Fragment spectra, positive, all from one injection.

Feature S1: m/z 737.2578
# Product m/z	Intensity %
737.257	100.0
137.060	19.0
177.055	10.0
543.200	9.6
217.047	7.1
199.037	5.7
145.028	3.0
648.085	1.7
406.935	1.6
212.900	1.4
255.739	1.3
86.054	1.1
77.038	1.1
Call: Peaks explained: 217.047 C10H10NaO4+, 177.055 C10H9O3+, 137.060 C8H9O2+. Likely formula C40H42O12 ([M+Na]+, ion C40H42NaO12+). Likely class: Dibenzylbutane lignans. Estimated probability 0.98. Elutes at 4.9 min.
Structure candidates for C40H42O12 [M+Na]+, most likely first: COc1cc(C=CC(=O)OCC(Cc2ccc(O)c(OC)c2)C(COC(=O)C=Cc2ccc(O)c(OC)c2)Cc2ccc(O)c(OC)c2)ccc1O, p=0.44; something else, p=0.56

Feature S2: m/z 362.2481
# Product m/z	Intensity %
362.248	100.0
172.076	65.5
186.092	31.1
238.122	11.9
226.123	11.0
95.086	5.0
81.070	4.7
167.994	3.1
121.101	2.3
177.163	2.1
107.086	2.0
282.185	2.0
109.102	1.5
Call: Fragment formulas: 238.122 C16H16NO+, 186.092 C12H12NO+, 172.076 C11H10NO+. Composition C25H32NO+; not identified further. Estimated probability 0.99. Elutes at 5.2 min.

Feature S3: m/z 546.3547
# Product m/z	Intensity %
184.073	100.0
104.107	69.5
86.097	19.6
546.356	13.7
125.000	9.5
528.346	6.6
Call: Fragment formulas: 184.073 C5H15NO4P+, 125.000 C2H6O4P+, 104.107 C5H14NO+, 86.097 C5H12N+. LPC 20:3, C28H52NO7P, [M+H]+; lysophosphatidylcholine by its class-specific fragments. Elutes at 5.1 min.

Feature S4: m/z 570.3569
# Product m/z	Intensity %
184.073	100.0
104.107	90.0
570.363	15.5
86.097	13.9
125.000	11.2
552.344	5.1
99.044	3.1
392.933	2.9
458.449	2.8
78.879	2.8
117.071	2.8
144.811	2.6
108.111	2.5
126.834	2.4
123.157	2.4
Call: Fragments are those of a lysophosphatidylcholine. Mass fits LPC 22:5, C30H52NO7P, as [M+H]+. Double-bond position and branching are not determined. Elutes at 5.2 min.

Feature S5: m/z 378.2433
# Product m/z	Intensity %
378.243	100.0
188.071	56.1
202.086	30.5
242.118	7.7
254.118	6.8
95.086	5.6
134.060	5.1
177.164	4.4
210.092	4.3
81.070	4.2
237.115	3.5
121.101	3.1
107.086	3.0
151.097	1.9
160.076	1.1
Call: Assigned ions: 242.118 C15H16NO2+, 202.086 C12H12NO2+, 188.071 C11H10NO2+. Composition C25H32NO2+; not identified further. Estimated probability 0.99. Elutes at 5.8 min.

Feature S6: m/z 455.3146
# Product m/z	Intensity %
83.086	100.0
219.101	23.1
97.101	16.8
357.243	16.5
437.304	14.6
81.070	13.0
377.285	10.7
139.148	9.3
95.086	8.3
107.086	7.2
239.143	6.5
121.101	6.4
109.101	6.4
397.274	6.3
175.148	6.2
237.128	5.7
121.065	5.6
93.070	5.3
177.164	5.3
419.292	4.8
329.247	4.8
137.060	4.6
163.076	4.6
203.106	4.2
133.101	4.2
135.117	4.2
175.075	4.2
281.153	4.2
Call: Fragment formulas: 219.101 C13H15O3+, 83.086 C6H11+. The ion is best explained as C29H43O4+. Elutes at 5.5 min.

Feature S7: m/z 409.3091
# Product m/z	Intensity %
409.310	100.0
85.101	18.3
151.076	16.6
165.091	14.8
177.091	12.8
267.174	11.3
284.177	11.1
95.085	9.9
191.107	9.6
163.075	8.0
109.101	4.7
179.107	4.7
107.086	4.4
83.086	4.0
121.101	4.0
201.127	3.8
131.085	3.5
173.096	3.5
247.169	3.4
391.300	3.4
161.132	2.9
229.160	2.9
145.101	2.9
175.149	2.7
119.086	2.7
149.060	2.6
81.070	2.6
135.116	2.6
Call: Assigned ions: 177.091 C11H13O2+, 165.091 C10H13O2+, 151.076 C9H11O2+, 85.101 C6H13+. Formula only (level 4): ion C28H41O2+; adduct uncertain. Elutes at 5.8 min.

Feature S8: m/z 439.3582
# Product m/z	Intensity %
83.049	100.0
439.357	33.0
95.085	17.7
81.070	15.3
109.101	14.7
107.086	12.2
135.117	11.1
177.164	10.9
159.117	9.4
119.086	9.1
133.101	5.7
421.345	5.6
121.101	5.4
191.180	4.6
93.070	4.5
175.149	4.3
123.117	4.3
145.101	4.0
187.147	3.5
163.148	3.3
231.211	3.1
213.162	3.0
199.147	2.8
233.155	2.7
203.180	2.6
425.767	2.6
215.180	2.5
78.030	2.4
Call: Fragments: 95.085 C7H11+, 83.049 C5H7O+, 81.070 C6H9+. Composition C30H47O2+; not identified further. Estimated probability 1.00. Elutes at 6.0 min.
Structure candidates for C30H46O2 [M+H]+, most likely first: Olean-12-ene-3,11-dione, CC1(C)CCC2(C)CCC3(C)C(=CC(=O)C4C5(C)CCC(=O)C(C)(C)C5CCC43C)C2C1, p=0.08; CC1(CO)CCC2(C)CCC3(C)C(=CC(=O)C4C5(C)CC=CC(C)(C)C5CCC43C)C2C1, p=0.06; CC(C)=CC(=O)CC(C)C1CCC2(C)C3CCC4C(C)(C)C(=O)CCC45CC35CCC12C, p=0.04; something else, p=0.82

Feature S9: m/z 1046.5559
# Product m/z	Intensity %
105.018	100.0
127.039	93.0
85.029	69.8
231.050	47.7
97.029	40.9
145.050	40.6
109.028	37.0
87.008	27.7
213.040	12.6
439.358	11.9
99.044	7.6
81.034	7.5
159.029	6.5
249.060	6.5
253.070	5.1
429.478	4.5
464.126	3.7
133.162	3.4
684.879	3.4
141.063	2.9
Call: Assigned ions: 231.050 C9H11O7+, 127.039 C6H7O3+, 105.018 C3H5O4+, 85.029 C4H5O2+. Likely formula C51H80O21 ([M+NH4]+, ion C51H84NO21+). Estimated probability 0.97. Elutes at 4.7 min.

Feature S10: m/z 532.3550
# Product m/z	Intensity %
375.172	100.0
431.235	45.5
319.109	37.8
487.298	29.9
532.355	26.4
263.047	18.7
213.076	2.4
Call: Unassigned. Elutes at 5.6 min.

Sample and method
Organism or sample type: Cucumis melo
Instrument: Q Exactive
Sample metadata: material: root; treatment: uninoculated control
Dataset: bacterized plants
